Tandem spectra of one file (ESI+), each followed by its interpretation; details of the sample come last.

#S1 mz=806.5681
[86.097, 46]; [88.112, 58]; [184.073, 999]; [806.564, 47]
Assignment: C46H81NO8P+; most likely C46H80NO8P as [M+H]+. No structure assigned. RT = 857 s Energy setting: 25.
Peaks: 86.097: C5H12N+ | 88.112: C5H14N+ | 184.073: C5H15NO4P+ | 806.564: precursor

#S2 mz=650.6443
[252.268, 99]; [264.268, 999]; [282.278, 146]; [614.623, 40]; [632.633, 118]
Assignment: ceramide; Cer 18:1;O2/24:0; C42H83NO3; [M+H]+. RT = 867 s Energy setting: 25.
Peaks: 252.268: C17H34N+ | 264.268: C18H34N+ | 282.278: C18H36NO+ | 632.633: C42H82NO2+ (H2O lost)

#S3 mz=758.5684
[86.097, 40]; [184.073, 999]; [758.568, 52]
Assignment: [M+H]+ of PC 34:2, C42H80NO8P. RT = 860 s Energy setting: 25.
Peaks: 184.073: C5H15NO4P+ | 758.568: precursor

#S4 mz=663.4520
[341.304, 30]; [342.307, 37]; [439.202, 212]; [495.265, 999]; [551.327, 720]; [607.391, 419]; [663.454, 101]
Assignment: Putatively Tris(2,4-di-tert-butylphenyl)phosphate (C42H63O4P, [M+H]+): CC(C)(C)c1ccc(OP(=O)(Oc2ccc(C(C)(C)C)cc2C(C)(C)C)Oc2ccc(C(C)(C)C)cc2C(C)(C)C)c(C(C)(C)C)c1. RT = 862 s Energy setting: 25.
Peaks: 439.202: C26H32O4P+ | 495.265: C30H40O4P+ | 551.327: C34H48O4P+ | 607.391: C38H56O4P+ (C4H8 lost) | 663.454: precursor

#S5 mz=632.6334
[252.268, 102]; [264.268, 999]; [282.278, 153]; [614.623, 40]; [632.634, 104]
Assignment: The ion is C42H82NO2+. RT = 868 s Energy setting: 25.
Peaks: 252.268: C17H34N+ | 264.268: C18H34N+ | 282.278: C18H36NO+ | 632.634: precursor

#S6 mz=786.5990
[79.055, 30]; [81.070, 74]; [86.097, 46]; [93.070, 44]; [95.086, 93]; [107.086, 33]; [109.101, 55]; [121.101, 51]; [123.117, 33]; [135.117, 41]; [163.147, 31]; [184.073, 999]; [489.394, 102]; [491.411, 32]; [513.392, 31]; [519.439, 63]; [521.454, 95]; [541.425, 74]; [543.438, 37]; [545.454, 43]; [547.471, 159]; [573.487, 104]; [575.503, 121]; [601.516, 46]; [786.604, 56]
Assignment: [M+H]+ of PC 36:2, C44H84NO8P (rule-based lipid annotation). RT = 862 s Energy setting: 25.
Peaks: 81.070: C6H9+ | 86.097: C5H12N+ | 93.070: C7H9+ | 95.086: C7H11+ | 109.101: C8H13+ | 121.101: C9H13+ | 135.117: C10H15+ | 184.073: C5H15NO4P+ | 489.394: C31H53O4+ | 541.425: C28H62O7P+ | 547.471: C35H63O4+ | 573.487: C37H65O4+ | 575.503: C37H67O4+ | 786.604: precursor

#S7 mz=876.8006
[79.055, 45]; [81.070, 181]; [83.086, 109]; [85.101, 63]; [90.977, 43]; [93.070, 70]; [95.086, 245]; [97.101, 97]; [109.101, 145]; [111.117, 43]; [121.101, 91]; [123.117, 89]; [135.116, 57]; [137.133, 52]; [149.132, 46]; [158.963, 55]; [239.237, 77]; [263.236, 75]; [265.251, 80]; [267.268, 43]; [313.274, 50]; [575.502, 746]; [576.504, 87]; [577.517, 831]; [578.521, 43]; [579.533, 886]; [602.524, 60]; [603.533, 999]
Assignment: [M+NH4]+ of TG 52:2, C55H102O6 (rule-based lipid annotation). RT = 859 s Energy setting: 25.
Peaks: 79.055: C6H7+ | 81.070: C6H9+ | 83.086: C6H11+ | 85.101: C6H13+ | 93.070: C7H9+ | 95.086: C7H11+ | 97.101: C7H13+ | 109.101: C8H13+ | 111.117: C8H15+ | 121.101: C9H13+ | 123.117: C9H15+ | 135.116: C10H15+ | 137.133: C10H17+ | 149.132: C11H17+ | 239.237: C16H31O+ | 267.268: C18H35O+ | 313.274: C19H37O3+ | 575.502: C37H67O4+ | 603.533: C39H71O4+

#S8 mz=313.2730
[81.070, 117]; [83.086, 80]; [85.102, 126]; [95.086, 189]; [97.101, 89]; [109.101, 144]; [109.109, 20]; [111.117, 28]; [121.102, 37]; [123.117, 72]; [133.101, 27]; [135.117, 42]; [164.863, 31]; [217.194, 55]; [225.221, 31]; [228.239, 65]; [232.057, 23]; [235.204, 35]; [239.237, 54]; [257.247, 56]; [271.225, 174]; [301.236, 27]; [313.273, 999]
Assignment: The ion is C19H37O3+. Possibly formed in the source. RT = 854 s Energy setting: 25.
Peaks: 81.070: C6H9+ | 83.086: C6H11+ | 85.102: C6H13+ | 95.086: C7H11+ | 97.101: C7H13+ | 109.101: C8H13+ | 111.117: C8H15+ | 121.102: C9H13+ | 123.117: C9H15+ | 133.101: C10H13+ | 135.117: C10H15+ | 225.221: C15H29O+ (C4H8O2 lost) | 239.237: C16H31O+ (C3H6O2 lost) | 257.247: C16H33O2+ (C3H4O lost) | 313.273: precursor

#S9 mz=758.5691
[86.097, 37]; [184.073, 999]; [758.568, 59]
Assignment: [M+H]+ of PC 34:2, C42H80NO8P. RT = 867 s Energy setting: 25.
Peaks: 184.073: C5H15NO4P+ | 758.568: precursor

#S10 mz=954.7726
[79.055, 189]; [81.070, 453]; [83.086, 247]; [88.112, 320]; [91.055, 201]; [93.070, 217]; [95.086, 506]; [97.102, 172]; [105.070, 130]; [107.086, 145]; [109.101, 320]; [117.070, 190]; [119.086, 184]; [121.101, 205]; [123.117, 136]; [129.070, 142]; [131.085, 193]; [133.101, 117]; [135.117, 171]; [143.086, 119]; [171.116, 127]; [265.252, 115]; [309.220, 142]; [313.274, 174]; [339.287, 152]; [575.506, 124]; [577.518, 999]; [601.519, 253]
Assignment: The ion is C57H105NNaO8+. This ion alone may not settle the call. RT = 859 s Energy setting: 25.
Peaks: 79.055: C6H7+ | 81.070: C6H9+ | 83.086: C6H11+ | 88.112: C5H14N+ | 91.055: C7H7+ | 93.070: C7H9+ | 95.086: C7H11+ | 97.102: C7H13+ | 105.070: C8H9+ | 107.086: C8H11+ | 109.101: C8H13+ | 117.070: C9H9+ | 119.086: C9H11+ | 121.101: C9H13+ | 123.117: C9H15+ | 129.070: C10H9+ | 131.085: C10H11+ | 133.101: C10H13+ | 135.117: C10H15+ | 143.086: C11H11+ | 265.252: C18H33O+ | 309.220: C20H30NaO+ | 313.274: C19H37O3+ | 339.287: C19H40NaO3+ | 575.506: C37H67O4+

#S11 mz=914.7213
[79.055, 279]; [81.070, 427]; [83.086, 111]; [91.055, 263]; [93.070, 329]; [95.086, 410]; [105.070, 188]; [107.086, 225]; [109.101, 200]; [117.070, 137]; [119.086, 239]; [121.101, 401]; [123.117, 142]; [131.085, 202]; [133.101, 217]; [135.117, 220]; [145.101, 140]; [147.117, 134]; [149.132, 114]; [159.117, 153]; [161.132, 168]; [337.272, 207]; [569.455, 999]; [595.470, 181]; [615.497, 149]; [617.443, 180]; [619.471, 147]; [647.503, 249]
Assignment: C59H96NO6+; most likely C59H92O6 as [M+NH4]+. No structure assigned. Likely class: Glycerolipids. RT = 867 s Energy setting: 25.
Peaks: 79.055: C6H7+ | 81.070: C6H9+ | 83.086: C6H11+ | 91.055: C7H7+ | 93.070: C7H9+ | 95.086: C7H11+ | 105.070: C8H9+ | 107.086: C8H11+ | 109.101: C8H13+ | 117.070: C9H9+ | 119.086: C9H11+ | 121.101: C9H13+ | 123.117: C9H15+ | 131.085: C10H11+ | 133.101: C10H13+ | 135.117: C10H15+ | 145.101: C11H13+ | 147.117: C11H15+ | 149.132: C11H17+ | 159.117: C12H15+ | 161.132: C12H17+ | 569.455: C37H61O4+ | 615.497: C39H67O5+ | 617.443: C40H59NO4+• | 619.471: C41H63O4+ | 647.503: C43H67O4+

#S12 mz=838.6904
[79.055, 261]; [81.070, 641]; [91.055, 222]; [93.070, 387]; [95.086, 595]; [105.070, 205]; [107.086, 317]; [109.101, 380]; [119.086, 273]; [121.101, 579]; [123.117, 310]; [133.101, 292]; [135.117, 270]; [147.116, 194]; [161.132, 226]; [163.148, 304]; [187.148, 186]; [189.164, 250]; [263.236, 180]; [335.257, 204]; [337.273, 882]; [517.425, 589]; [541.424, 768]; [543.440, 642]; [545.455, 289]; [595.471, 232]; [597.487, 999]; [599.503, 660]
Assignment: triacylglycerol; TG 50:7; C53H88O6; [M+NH4]+. RT = 865 s Energy setting: 25.
Peaks: 79.055: C6H7+ | 81.070: C6H9+ | 91.055: C7H7+ | 93.070: C7H9+ | 95.086: C7H11+ | 105.070: C8H9+ | 107.086: C8H11+ | 109.101: C8H13+ | 119.086: C9H11+ | 121.101: C9H13+ | 123.117: C9H15+ | 133.101: C10H13+ | 135.117: C10H15+ | 147.116: C11H15+ | 161.132: C12H17+ | 163.148: C12H19+ | 187.148: C14H19+ | 189.164: C14H21+ | 335.257: C21H35O3+ | 337.273: C21H37O3+ | 517.425: C33H57O4+ | 541.424: C35H57O4+ | 543.440: C35H59O4+ | 545.455: C35H61O4+ | 595.471: C39H63O4+ | 597.487: C39H65O4+ | 599.503: C39H67O4+

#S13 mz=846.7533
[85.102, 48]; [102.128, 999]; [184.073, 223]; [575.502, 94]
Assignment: The ion is C53H100NO6+. RT = 865 s Energy setting: 25.
Peaks: 85.102: C6H13+ | 184.073: C9H12O4+• | 575.502: C37H67O4+

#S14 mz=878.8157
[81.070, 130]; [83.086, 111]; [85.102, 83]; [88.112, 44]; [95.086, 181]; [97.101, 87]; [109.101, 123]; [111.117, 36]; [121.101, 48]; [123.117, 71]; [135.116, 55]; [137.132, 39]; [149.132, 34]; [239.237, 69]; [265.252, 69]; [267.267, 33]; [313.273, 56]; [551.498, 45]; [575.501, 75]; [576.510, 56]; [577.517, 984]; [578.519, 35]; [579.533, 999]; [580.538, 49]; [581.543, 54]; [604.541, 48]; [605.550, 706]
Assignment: [M+NH4]+ of TG 52:1, C55H104O6 (rule-based lipid annotation). RT = 856 s Energy setting: 25.
Peaks: 81.070: C6H9+ | 83.086: C6H11+ | 85.102: C6H13+ | 88.112: C5H14N+ | 95.086: C7H11+ | 97.101: C7H13+ | 109.101: C8H13+ | 121.101: C9H13+ | 123.117: C9H15+ | 135.116: C10H15+ | 239.237: C16H31O+ | 265.252: C18H33O+ | 579.533: C37H71O4+ | 605.550: C39H73O4+

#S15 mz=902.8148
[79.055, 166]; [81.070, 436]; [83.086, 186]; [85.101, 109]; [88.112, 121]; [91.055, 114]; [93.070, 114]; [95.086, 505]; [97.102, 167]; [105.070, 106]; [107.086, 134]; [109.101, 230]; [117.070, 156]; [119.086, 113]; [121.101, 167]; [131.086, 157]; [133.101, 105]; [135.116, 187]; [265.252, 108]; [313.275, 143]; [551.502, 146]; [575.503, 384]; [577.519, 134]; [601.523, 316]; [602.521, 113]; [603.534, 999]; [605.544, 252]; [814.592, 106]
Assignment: The ion is C57H108NO6+. RT = 863 s Energy setting: 25.
Peaks: 79.055: C6H7+ | 81.070: C6H9+ | 83.086: C6H11+ | 85.101: C6H13+ | 91.055: C7H7+ | 93.070: C7H9+ | 95.086: C7H11+ | 97.102: C7H13+ | 105.070: C8H9+ | 107.086: C8H11+ | 109.101: C8H13+ | 117.070: C9H9+ | 119.086: C9H11+ | 121.101: C9H13+ | 131.086: C10H11+ | 133.101: C10H13+ | 135.116: C10H15+ | 313.275: C19H37O3+ | 551.502: C35H67O4+ | 575.503: C37H67O4+ | 577.519: C37H69O4+ | 603.534: C39H71O4+

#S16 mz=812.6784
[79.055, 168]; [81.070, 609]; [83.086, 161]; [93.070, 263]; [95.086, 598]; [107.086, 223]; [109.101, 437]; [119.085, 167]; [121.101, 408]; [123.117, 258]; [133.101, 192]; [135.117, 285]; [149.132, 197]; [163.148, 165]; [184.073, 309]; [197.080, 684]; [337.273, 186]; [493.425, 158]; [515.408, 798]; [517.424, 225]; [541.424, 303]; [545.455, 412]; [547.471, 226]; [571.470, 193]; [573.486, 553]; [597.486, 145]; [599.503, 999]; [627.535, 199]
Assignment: Lipid: TG 48:6 (C51H86O6, [M+NH4]+). RT = 865 s Energy setting: 25.
Peaks: 79.055: C6H7+ | 81.070: C6H9+ | 83.086: C6H11+ | 93.070: C7H9+ | 95.086: C7H11+ | 107.086: C8H11+ | 109.101: C8H13+ | 119.085: C9H11+ | 121.101: C9H13+ | 123.117: C9H15+ | 133.101: C10H13+ | 135.117: C10H15+ | 149.132: C11H17+ | 163.148: C12H19+ | 197.080: C10H13O4+ | 337.273: C21H37O3+ | 493.425: C31H57O4+ | 515.408: C33H55O4+ | 517.424: C33H57O4+ | 547.471: C35H63O4+ | 599.503: C39H67O4+ | 627.535: C41H71O4+

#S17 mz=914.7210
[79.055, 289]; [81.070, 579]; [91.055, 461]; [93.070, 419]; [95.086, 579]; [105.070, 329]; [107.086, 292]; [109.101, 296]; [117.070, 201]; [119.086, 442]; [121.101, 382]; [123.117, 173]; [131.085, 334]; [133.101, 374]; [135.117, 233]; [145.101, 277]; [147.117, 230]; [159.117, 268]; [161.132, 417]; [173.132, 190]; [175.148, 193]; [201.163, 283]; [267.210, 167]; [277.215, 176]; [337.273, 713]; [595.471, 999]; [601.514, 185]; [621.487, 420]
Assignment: C59H96NO6+; most likely C59H92O6 as [M+NH4]+. No structure assigned. RT = 860 s Energy setting: 25.
Peaks: 79.055: C6H7+ | 81.070: C6H9+ | 91.055: C7H7+ | 93.070: C7H9+ | 95.086: C7H11+ | 105.070: C8H9+ | 107.086: C8H11+ | 109.101: C8H13+ | 117.070: C9H9+ | 119.086: C9H11+ | 121.101: C9H13+ | 123.117: C9H15+ | 131.085: C10H11+ | 133.101: C10H13+ | 135.117: C10H15+ | 145.101: C11H13+ | 147.117: C11H15+ | 159.117: C12H15+ | 161.132: C12H17+ | 173.132: C13H17+ | 175.148: C13H19+ | 201.163: C15H21+ | 267.210: C20H27+ | 277.215: C18H29O2+ | 595.471: C39H63O4+ | 621.487: C41H65O4+

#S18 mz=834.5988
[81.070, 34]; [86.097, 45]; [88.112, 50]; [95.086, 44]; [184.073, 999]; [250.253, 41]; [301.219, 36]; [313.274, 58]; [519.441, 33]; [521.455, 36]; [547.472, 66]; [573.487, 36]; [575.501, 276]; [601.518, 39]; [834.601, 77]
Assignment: PC 40:6, C48H84NO8P, [M+H]+; phosphatidylcholine by its class-specific fragments. RT = 863 s Energy setting: 25.
Peaks: 86.097: C5H12N+ | 88.112: C5H14N+ | 95.086: C7H11+ | 184.073: C5H15NO4P+ | 250.253: C17H32N+ | 313.274: C19H37O3+ | 547.472: C35H63O4+ | 834.601: precursor

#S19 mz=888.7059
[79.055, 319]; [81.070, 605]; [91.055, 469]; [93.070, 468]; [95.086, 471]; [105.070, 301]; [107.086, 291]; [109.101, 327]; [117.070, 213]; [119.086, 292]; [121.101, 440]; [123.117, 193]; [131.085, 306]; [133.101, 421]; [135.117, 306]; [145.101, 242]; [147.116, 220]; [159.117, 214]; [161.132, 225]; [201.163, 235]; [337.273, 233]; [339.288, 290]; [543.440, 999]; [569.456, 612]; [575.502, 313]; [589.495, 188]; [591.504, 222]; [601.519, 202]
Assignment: The ion is C57H94NO6+. Likely class: Glycerolipids. RT = 859 s Energy setting: 25.
Peaks: 79.055: C6H7+ | 81.070: C6H9+ | 91.055: C7H7+ | 93.070: C7H9+ | 95.086: C7H11+ | 105.070: C8H9+ | 107.086: C8H11+ | 109.101: C8H13+ | 117.070: C9H9+ | 119.086: C9H11+ | 121.101: C9H13+ | 123.117: C9H15+ | 131.085: C10H11+ | 133.101: C10H13+ | 135.117: C10H15+ | 145.101: C11H13+ | 147.116: C11H15+ | 159.117: C12H15+ | 161.132: C12H17+ | 201.163: C15H21+ | 337.273: C21H37O3+ | 543.440: C35H59O4+ | 569.456: C37H61O4+ | 575.502: C37H67O4+ | 591.504: C40H65NO2+• | 601.519: C39H69O4+

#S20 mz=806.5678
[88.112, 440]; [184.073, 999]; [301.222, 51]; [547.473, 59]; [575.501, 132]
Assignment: C46H81NO8P+; most likely C46H80NO8P as [M+H]+. No structure assigned. RT = 863 s Energy setting: 25.
Peaks: 88.112: C5H14N+ | 184.073: C5H15NO4P+ | 547.473: C35H63O4+

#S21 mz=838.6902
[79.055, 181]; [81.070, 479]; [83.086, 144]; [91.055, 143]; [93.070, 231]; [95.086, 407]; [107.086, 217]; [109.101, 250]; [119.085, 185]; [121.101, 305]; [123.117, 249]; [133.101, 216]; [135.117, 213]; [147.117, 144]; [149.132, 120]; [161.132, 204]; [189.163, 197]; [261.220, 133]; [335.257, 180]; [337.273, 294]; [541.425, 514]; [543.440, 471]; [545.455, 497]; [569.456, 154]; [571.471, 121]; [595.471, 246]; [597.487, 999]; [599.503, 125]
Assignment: [M+NH4]+ of TG 50:7, C53H88O6 (rule-based lipid annotation). RT = 857 s Energy setting: 25.
Peaks: 79.055: C6H7+ | 81.070: C6H9+ | 83.086: C6H11+ | 91.055: C7H7+ | 93.070: C7H9+ | 95.086: C7H11+ | 107.086: C8H11+ | 109.101: C8H13+ | 119.085: C9H11+ | 121.101: C9H13+ | 123.117: C9H15+ | 133.101: C10H13+ | 135.117: C10H15+ | 147.117: C11H15+ | 149.132: C11H17+ | 161.132: C12H17+ | 189.163: C14H21+ | 541.425: C35H57O4+ | 543.440: C35H59O4+ | 545.455: C35H61O4+ | 569.456: C37H61O4+ | 571.471: C37H63O4+ | 595.471: C39H63O4+ | 597.487: C39H65O4+ | 599.503: C39H67O4+

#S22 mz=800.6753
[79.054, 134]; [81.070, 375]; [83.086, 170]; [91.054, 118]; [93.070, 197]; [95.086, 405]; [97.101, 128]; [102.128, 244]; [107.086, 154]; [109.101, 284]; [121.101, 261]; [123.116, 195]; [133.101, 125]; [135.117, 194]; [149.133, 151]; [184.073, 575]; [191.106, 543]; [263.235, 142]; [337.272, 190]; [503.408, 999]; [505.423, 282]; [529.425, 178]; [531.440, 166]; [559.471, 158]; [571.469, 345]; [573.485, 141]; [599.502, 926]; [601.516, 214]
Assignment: The ion is best explained as C50H90NO6+. RT = 868 s Energy setting: 25.
Peaks: 79.054: C6H7+ | 81.070: C6H9+ | 83.086: C6H11+ | 91.054: C7H7+ | 93.070: C7H9+ | 95.086: C7H11+ | 97.101: C7H13+ | 102.128: C6H16N+ | 107.086: C8H11+ | 109.101: C8H13+ | 121.101: C9H13+ | 123.116: C9H15+ | 133.101: C10H13+ | 135.117: C10H15+ | 149.133: C11H17+ | 184.073: C9H12O4+• | 191.106: C12H15O2+ | 503.408: C32H55O4+ | 529.425: C34H57O4+ | 531.440: C34H59O4+ | 559.471: C36H63O4+ | 599.502: C39H67O4+

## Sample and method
MS platform: Thermo Q Exactive Plus Orbitrap
Study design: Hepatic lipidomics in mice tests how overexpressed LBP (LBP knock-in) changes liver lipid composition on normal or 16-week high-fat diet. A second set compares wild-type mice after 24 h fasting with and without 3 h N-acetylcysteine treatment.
This injection: run type: pooled QC; method: positive mode, reversed phase C18; material: Liver; chromatography: Reversed phase; ACQUITY UPLC CSH C18 (100 x 2.1mm,1.7um)
Dataset: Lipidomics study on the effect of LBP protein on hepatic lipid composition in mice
